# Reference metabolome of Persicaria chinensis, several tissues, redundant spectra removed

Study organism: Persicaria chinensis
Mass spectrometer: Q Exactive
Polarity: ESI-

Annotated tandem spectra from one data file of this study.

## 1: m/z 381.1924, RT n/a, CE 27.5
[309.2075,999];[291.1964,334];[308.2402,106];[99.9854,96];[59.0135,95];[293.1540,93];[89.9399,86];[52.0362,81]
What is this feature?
Ion formula C20H29O7-; adduct and structure open.
Peak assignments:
  309.2075 C18H29O4-
  291.1964 C18H27O3-
  59.0135 C2H3O2-

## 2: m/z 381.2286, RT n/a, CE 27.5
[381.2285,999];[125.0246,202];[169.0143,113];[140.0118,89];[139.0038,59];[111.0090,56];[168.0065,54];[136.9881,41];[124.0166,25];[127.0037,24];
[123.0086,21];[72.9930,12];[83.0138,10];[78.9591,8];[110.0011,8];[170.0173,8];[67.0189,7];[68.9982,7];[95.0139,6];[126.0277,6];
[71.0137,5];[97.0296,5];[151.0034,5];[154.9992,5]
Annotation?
Ion C21H33O6-, likely [M-H]- of C21H34O6; structure open. Likely class: Benzene and substituted derivatives.
Peak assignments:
  381.2285 C21H33O6- precursor
  169.0143 C7H5O5-
  168.0065 C7H4O5-•
  140.0118 C6H4O4-•
  127.0037 C5H3O4-
  125.0246 C6H5O3-
  124.0166 C6H4O3-•
  111.0090 C5H3O3-
  83.0138 C4H3O2-
  72.9930 C2HO3-
Structure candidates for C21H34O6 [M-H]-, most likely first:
  2-dodecoxyethyl 3,4,5-trihydroxybenzoate, CCCCCCCCCCCCOCCOC(=O)c1cc(O)c(O)c(O)c1: 18%
  O=C(OCCCCCCCCCCCCCCO)c1cc(O)c(O)c(O)c1 (in silico): 8%
  CCCCCCCCCC(O)CCCCOC(=O)c1cc(O)c(O)c(O)c1 (in silico): 3%
  CCCCCCCCC(O)CCCCCOC(=O)c1cc(O)c(O)c(O)c1 (in silico): 3%
  something else: 68%

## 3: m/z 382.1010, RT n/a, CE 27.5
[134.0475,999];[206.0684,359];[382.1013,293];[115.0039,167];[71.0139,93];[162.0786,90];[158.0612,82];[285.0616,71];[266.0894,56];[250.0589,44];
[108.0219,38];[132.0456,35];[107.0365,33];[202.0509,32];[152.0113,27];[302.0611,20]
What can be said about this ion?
[M-H]- of C14H17N5O8. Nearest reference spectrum S-N6-succinyladenosine, O=C(O)CC(Nc1ncnc2c1ncn2C1OC(CO)C(O)C1O)C(=O)O; the fit is partial, so an isomer is as likely.
Peak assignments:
  382.1013 C14H16N5O8- precursor
  250.0589 C9H8N5O4-
  206.0684 C8H8N5O2-
  162.0786 C7H8N5-
  134.0475 C5H4N5-
  115.0039 C4H3O4-
  71.0139 C3H3O2-

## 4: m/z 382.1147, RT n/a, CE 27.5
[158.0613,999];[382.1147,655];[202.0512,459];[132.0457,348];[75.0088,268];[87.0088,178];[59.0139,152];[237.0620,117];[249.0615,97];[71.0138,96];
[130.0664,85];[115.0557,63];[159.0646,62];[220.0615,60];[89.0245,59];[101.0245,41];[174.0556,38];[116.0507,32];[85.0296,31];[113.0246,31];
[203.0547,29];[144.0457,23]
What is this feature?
Ion C17H20NO9-, likely [M-H]- of C17H21NO9; structure open.
Peak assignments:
  382.1147 C17H20NO9- precursor
  249.0615 C9H13O8-
  237.0620 C8H13O8-
  220.0615 C11H10NO4-
  202.0512 C11H8NO3-
  158.0613 C10H8NO-
  132.0457 C8H6NO-
  130.0664 C9H8N-
  115.0557 C9H7-
  101.0245 C4H5O3-
  89.0245 C3H5O3-
  87.0088 C3H3O3-
  75.0088 C2H3O3-
  71.0138 C3H3O2-
  59.0139 C2H3O2-
Structure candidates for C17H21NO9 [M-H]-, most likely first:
  O=C(O)C(Cc1c[nH]c2ccc(O)cc12)OC1OC(CO)C(O)C(O)C1O (in silico): 9%
  O=C(O)C(CC1C(=O)Nc2ccccc21)OC1OC(CO)C(O)C(O)C1O (in silico): 3%
  something else: 88%

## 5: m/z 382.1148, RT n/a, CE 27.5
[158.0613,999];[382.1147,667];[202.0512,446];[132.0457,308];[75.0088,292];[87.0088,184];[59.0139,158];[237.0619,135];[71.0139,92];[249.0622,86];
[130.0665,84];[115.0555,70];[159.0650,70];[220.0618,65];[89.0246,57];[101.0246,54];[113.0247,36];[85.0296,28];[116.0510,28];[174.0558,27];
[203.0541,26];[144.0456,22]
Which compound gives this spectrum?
Ion C17H20NO9-, likely [M-H]- of C17H21NO9; structure open.
Peak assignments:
  382.1147 C17H20NO9- precursor
  249.0622 C9H13O8-
  237.0619 C8H13O8-
  220.0618 C11H10NO4-
  202.0512 C11H8NO3-
  158.0613 C10H8NO-
  132.0457 C8H6NO-
  130.0665 C9H8N-
  115.0555 C9H7-
  101.0246 C4H5O3-
  89.0246 C3H5O3-
  87.0088 C3H3O3-
  75.0088 C2H3O3-
  71.0139 C3H3O2-
  59.0139 C2H3O2-
Structure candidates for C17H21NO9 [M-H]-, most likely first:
  O=C(O)C(Cc1c[nH]c2ccc(O)cc12)OC1OC(CO)C(O)C(O)C1O (in silico): 9%
  O=C(O)C(CC1C(=O)Nc2ccccc21)OC1OC(CO)C(O)C(O)C1O (in silico): 3%
  something else: 88%

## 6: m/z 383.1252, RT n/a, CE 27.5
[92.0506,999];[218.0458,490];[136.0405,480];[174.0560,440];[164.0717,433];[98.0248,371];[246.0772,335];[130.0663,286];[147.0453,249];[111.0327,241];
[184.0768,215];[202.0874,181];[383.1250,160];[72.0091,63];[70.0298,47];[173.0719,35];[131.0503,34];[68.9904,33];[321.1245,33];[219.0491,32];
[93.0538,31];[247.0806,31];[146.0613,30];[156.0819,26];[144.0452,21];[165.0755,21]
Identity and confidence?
Ion C20H19N2O6-, likely [M-H]- of C20H20N2O6; structure open. Likely class: Carboxylic acids and derivatives.
Peak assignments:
  383.1250 C20H19N2O6- precursor
  246.0772 C13H12NO4-
  218.0458 C11H8NO4-
  202.0874 C12H12NO2-
  184.0768 C12H10NO-
  174.0560 C10H8NO2-
  164.0717 C9H10NO2-
  147.0453 C9H7O2-
  136.0405 C7H6NO2-
  130.0663 C9H8N-
  111.0327 C5H5NO2-•
  98.0248 C4H4NO2-
  92.0506 C6H6N-
  72.0091 C2H2NO2-
  70.0298 C3H4NO-
Structure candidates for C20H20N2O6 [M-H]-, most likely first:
  O=C(CCC(=O)NC(Cc1ccccc1)C(=O)O)Nc1ccccc1C(=O)O (in silico): 24%
  something else: 76%

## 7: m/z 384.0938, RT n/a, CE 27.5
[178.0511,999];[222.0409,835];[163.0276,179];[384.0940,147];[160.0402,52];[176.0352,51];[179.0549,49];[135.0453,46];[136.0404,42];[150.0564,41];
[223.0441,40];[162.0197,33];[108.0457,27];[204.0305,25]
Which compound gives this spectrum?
Ion C16H18NO10-, likely [M-H]- of C16H19NO10; structure open.
Peak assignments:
  384.0940 C16H18NO10- precursor
  222.0409 C10H8NO5-
  178.0511 C9H8NO3-
  176.0352 C9H6NO3-
  163.0276 C8H5NO3-•
  160.0402 C9H6NO2-
  150.0564 C8H8NO2-
  136.0404 C7H6NO2-
  135.0453 C8H7O2-

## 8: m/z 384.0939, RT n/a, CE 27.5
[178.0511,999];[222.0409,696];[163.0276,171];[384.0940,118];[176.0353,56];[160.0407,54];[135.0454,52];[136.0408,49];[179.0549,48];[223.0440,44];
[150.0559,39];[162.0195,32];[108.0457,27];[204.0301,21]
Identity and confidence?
Ion C16H18NO10-, likely [M-H]- of C16H19NO10; structure open.
Peak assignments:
  384.0940 C16H18NO10- precursor
  222.0409 C10H8NO5-
  178.0511 C9H8NO3-
  176.0353 C9H6NO3-
  163.0276 C8H5NO3-•
  160.0407 C9H6NO2-
  136.0408 C7H6NO2-
  135.0454 C8H7O2-

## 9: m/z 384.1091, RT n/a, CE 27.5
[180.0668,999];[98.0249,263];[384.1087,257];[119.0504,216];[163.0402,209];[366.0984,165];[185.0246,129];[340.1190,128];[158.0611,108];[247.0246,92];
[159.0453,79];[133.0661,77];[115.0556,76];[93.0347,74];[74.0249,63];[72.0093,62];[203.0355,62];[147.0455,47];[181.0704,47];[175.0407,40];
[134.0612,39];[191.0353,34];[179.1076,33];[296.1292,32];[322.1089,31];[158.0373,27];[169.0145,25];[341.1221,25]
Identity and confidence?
Ion C20H18NO7-, likely [M-H]- of C20H19NO7; structure open. Likely class: Carboxylic acids and derivatives.
Peak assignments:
  384.1087 C20H18NO7- precursor
  366.0984 C20H16NO6-
  340.1190 C19H18NO5-
  247.0246 C12H7O6-
  203.0355 C11H7O4-
  180.0668 C9H10NO3-
  175.0407 C10H7O3-
  163.0402 C9H7O3-
  159.0453 C10H7O2-
  158.0611 C10H8NO-
  147.0455 C9H7O2-
  133.0661 C9H9O-
  119.0504 C8H7O-
  115.0556 C9H7-
  98.0249 C4H4NO2-
  93.0347 C6H5O-
  74.0249 C2H4NO2-
  72.0093 C2H2NO2-
Structure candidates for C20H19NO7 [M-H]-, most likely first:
  O=C(CCC(=O)c1ccccc1C(=O)O)NC(Cc1ccc(O)cc1)C(=O)O (in silico): 12%
  O=C(CC(=Cc1ccc(O)cc1)C(=O)O)NC(Cc1ccc(O)cc1)C(=O)O (in silico): 3%
  something else: 85%

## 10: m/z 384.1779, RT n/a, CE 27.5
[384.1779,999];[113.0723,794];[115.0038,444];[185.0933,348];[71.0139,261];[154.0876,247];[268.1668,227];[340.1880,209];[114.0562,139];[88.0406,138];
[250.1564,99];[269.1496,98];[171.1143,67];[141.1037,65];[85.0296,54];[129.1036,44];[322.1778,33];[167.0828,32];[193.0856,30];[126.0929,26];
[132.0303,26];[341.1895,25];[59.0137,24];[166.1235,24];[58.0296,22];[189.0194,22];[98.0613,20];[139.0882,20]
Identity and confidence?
Ion C17H26N3O7-, likely [M-H]- of C17H27N3O7; structure open.
Peak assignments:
  384.1779 C17H26N3O7- precursor
  340.1880 C16H26N3O5-
  322.1778 C16H24N3O4-
  268.1668 C13H22N3O3-
  250.1564 C13H20N3O2-
  185.0933 C8H13N2O3-
  171.1143 C8H15N2O2-
  167.0828 C8H11N2O2-
  154.0876 C8H12NO2-
  141.1037 C7H13N2O-
  129.1036 C6H13N2O-
  115.0038 C4H3O4-
  114.0562 C5H8NO2-
  113.0723 C5H9N2O-
  88.0406 C3H6NO2-
  85.0296 C4H5O2-
  71.0139 C3H3O2-

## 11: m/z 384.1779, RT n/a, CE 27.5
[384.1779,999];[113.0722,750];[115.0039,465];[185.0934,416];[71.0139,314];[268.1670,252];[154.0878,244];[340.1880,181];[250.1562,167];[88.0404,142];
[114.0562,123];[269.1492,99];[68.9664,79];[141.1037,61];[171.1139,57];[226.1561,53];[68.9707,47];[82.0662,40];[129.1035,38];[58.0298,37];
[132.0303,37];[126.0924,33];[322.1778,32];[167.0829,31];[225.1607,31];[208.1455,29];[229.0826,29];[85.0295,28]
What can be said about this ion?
Ion C17H26N3O7-, likely [M-H]- of C17H27N3O7; structure open.
Peak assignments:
  384.1779 C17H26N3O7- precursor
  340.1880 C16H26N3O5-
  322.1778 C16H24N3O4-
  268.1670 C13H22N3O3-
  250.1562 C13H20N3O2-
  226.1561 C11H20N3O2-
  225.1607 C12H21N2O2-
  185.0934 C8H13N2O3-
  171.1139 C8H15N2O2-
  167.0829 C8H11N2O2-
  154.0878 C8H12NO2-
  141.1037 C7H13N2O-
  132.0303 C4H6NO4-
  129.1035 C6H13N2O-
  126.0924 C7H12NO-
  115.0039 C4H3O4-
  114.0562 C5H8NO2-
  113.0722 C5H9N2O-
  88.0404 C3H6NO2-
  82.0662 C5H8N-
  71.0139 C3H3O2-
  58.0298 C2H4NO-

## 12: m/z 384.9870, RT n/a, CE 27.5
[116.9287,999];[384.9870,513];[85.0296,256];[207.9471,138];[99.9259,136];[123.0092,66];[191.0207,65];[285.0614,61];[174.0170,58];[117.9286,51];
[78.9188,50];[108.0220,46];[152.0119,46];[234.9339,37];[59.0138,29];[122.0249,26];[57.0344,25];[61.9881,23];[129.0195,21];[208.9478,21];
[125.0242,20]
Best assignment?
No confident match or formula.

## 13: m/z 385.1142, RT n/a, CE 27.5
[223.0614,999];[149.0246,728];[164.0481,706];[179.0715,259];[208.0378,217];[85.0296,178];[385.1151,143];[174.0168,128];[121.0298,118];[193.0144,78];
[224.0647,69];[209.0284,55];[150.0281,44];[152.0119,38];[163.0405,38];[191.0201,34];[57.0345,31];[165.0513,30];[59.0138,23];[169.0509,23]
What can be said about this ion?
Ion C17H21O10-, likely [M-H]- of C17H22O10; structure open.
Peak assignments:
  385.1151 C17H21O10- precursor
  223.0614 C11H11O5-
  208.0378 C10H8O5-•
  193.0144 C9H5O5-
  179.0715 C10H11O3-
  174.0168 C6H6O6-•
  164.0481 C9H8O3-•
  149.0246 C8H5O3-
  121.0298 C7H5O2-
  85.0296 C4H5O2-
Structure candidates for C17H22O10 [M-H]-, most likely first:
  Sinapic acid O-glucoside, COc1cc(C=CC(=O)O)cc(OC)c1OC1OC(CO)C(O)C(O)C1O: 49%
  Sinapoylhexoside, COc1cc(C=CC(=O)OC2OC(CO)C(O)C(O)C2O)cc(OC)c1O: 16%
  something else: 35%

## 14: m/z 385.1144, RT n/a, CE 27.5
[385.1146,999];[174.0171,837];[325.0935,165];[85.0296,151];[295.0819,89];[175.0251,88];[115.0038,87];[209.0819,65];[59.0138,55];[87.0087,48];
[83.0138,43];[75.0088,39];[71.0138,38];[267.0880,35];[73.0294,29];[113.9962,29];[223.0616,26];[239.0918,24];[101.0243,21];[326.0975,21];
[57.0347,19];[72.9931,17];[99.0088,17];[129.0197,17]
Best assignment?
Ion formula C17H21O10-; adduct and structure open.
Peak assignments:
  385.1146 C17H21O10- precursor
  325.0935 C15H17O8-
  295.0819 C14H15O7-
  267.0880 C13H15O6-
  209.0819 C11H13O4-
  175.0251 C6H7O6-
  174.0171 C6H6O6-•
  115.0038 C4H3O4-
  87.0087 C3H3O3-
  85.0296 C4H5O2-
  83.0138 C4H3O2-
  75.0088 C2H3O3-
  71.0138 C3H3O2-
  59.0138 C2H3O2-

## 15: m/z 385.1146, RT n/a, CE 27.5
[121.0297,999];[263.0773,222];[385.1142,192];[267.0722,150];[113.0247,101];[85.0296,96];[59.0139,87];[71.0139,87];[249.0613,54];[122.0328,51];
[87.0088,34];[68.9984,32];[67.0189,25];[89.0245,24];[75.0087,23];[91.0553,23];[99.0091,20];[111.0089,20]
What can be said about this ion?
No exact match. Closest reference: 6-(3-benzoyloxy-2-hydroxypropoxy)-3,4,5-trihydroxyoxane-2-carboxylic acid, O=C(OCC(O)COC1OC(C(=O)O)C(O)C(O)C1O)c1ccccc1 ([M-H]- 371.0984), shifted by +14.0157 (+CH2). Likely C17H22O10, observed as [M-H]-. Likely change: one more CH2 (methylated form or homolog). The scaffold is a hypothesis.
Peak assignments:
  385.1142 C17H21O10- precursor
  263.0773 C10H15O8-
  249.0613 C9H13O8-
  121.0297 C7H5O2-
  113.0247 C5H5O3-
  111.0089 C5H3O3-
  99.0091 C4H3O3-
  89.0245 C3H5O3-
  87.0088 C3H3O3-
  85.0296 C4H5O2-
  75.0087 C2H3O3-
  71.0139 C3H3O2-
  68.9984 C3HO2-
  67.0189 C4H3O-
  59.0139 C2H3O2-

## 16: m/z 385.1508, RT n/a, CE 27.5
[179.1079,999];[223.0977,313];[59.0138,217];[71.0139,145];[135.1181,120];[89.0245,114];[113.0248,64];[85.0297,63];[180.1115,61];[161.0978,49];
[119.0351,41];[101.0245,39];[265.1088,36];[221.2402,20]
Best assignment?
Ion C18H25O9-, likely [M-H]- of C18H26O9; structure open.
Peak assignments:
  223.0977 C12H15O4-
  179.1079 C11H15O2-
  161.0978 C11H13O-
  135.1181 C10H15-
  119.0351 C4H7O4-
  113.0248 C5H5O3-
  89.0245 C3H5O3-
  85.0297 C4H5O2-
  71.0139 C3H3O2-
  59.0138 C2H3O2-

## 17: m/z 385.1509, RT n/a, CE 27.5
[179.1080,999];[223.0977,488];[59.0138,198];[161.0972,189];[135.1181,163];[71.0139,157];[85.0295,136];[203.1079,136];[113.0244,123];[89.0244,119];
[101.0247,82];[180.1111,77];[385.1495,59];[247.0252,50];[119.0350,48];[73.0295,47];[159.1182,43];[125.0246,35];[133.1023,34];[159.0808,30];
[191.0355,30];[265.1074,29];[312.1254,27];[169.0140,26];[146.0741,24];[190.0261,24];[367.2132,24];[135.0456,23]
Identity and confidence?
Ion C18H25O9-, likely [M-H]- of C18H26O9; structure open.
Peak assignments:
  385.1495 C18H25O9- precursor
  223.0977 C12H15O4-
  203.1079 C13H15O2-
  179.1080 C11H15O2-
  161.0972 C11H13O-
  159.1182 C12H15-
  135.1181 C10H15-
  119.0350 C4H7O4-
  113.0244 C5H5O3-
  101.0247 C4H5O3-
  89.0244 C3H5O3-
  85.0295 C4H5O2-
  73.0295 C3H5O2-
  71.0139 C3H3O2-
  59.0138 C2H3O2-

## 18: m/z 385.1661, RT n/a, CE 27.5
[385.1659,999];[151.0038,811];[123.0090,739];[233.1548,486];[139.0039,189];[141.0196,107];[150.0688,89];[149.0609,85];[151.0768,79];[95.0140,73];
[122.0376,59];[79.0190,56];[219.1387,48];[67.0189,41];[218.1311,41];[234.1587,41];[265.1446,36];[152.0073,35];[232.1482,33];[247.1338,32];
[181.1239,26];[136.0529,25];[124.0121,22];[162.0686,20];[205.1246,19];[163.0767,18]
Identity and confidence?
Ion formula C22H25O6-; adduct and structure open.
Peak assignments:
  385.1659 C22H25O6- precursor
  265.1446 C15H21O4-
  233.1548 C15H21O2-
  219.1387 C14H19O2-
  151.0768 C9H11O2-
  150.0688 C9H10O2-•
  149.0609 C9H9O2-
  141.0196 C6H5O4-
  95.0140 C5H3O2-
  79.0190 C5H3O-
  67.0189 C4H3O-

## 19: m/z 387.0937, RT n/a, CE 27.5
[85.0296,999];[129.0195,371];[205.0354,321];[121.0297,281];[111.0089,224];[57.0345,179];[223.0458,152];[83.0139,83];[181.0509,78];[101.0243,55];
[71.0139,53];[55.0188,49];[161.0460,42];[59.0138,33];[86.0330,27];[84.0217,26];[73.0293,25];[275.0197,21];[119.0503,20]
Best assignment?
Ion C16H19O11-, likely [M-H]- of C16H20O11; structure open.
Peak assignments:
  223.0458 C7H11O8-
  205.0354 C7H9O7-
  181.0509 C9H9O4-
  161.0460 C6H9O5-
  129.0195 C5H5O4-
  121.0297 C7H5O2-
  111.0089 C5H3O3-
  101.0243 C4H5O3-
  85.0296 C4H5O2-
  83.0139 C4H3O2-
  71.0139 C3H3O2-
  57.0345 C3H5O-
  55.0188 C3H3O-

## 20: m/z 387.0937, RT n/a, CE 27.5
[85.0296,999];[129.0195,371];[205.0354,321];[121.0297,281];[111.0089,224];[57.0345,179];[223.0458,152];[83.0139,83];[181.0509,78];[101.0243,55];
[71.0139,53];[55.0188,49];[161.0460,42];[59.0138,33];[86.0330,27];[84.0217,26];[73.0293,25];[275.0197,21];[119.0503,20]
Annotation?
Ion C16H19O11-, likely [M-H]- of C16H20O11; structure open.
Peak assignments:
  223.0458 C7H11O8-
  205.0354 C7H9O7-
  181.0509 C9H9O4-
  161.0460 C6H9O5-
  129.0195 C5H5O4-
  121.0297 C7H5O2-
  111.0089 C5H3O3-
  101.0243 C4H5O3-
  85.0296 C4H5O2-
  83.0139 C4H3O2-
  71.0139 C3H3O2-
  57.0345 C3H5O-
  55.0188 C3H3O-

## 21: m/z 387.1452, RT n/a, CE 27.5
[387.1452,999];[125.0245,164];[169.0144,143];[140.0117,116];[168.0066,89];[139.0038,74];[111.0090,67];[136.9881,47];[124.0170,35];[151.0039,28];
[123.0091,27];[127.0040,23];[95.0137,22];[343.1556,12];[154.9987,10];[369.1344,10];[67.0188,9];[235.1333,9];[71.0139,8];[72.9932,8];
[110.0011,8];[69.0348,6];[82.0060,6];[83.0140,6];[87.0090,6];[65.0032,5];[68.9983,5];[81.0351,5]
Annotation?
Ion formula C21H23O7-; adduct and structure open.
Peak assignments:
  387.1452 C21H23O7- precursor
  369.1344 C21H21O6-
  343.1556 C20H23O5-
  169.0144 C7H5O5-
  168.0066 C7H4O5-•
  140.0117 C6H4O4-•
  127.0040 C5H3O4-
  125.0245 C6H5O3-
  124.0170 C6H4O3-•
  111.0090 C5H3O3-
  95.0137 C5H3O2-
  72.9932 C2HO3-
  71.0139 C3H3O2-
  67.0188 C4H3O-

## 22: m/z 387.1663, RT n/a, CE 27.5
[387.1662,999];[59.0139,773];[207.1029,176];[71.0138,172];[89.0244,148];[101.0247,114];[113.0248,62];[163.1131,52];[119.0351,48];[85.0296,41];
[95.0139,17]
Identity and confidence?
Ion C18H27O9-, likely [M-H]- of C18H28O9; structure open. Likely class: Fatty Acyls.
Peak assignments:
  387.1662 C18H27O9- precursor
  207.1029 C12H15O3-
  163.1131 C11H15O-
  119.0351 C4H7O4-
  113.0248 C5H5O3-
  101.0247 C4H5O3-
  89.0244 C3H5O3-
  85.0296 C4H5O2-
  71.0138 C3H3O2-
  59.0139 C2H3O2-
Structure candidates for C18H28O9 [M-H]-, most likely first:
  12:4+3O fatty acyl hexoside, O=C(O)CC1CCC(=O)C1CC=CCCOC1OC(CO)C(O)C(O)C1O: 30%
  CC=CC(CC1C(=O)CCC1CC(=O)O)OC1OC(CO)C(O)C(O)C1O: 7%
  beta-Glucopyranosyl-11-hydroxyjasmonic acid, CC(C=CCC1C(=O)CCC1CC(=O)O)OC1OC(CO)C(O)C(O)C1O: 5%
  O=C(O)CC1CCC(=O)C1CC=CCCOC1C(CO)OC(O)C(O)C1O: 4%
  CCC=CCC1C(=O)CC(OC2OC(CO)C(O)C(O)C2O)C1CC(=O)O: 4%
  something else: 50%
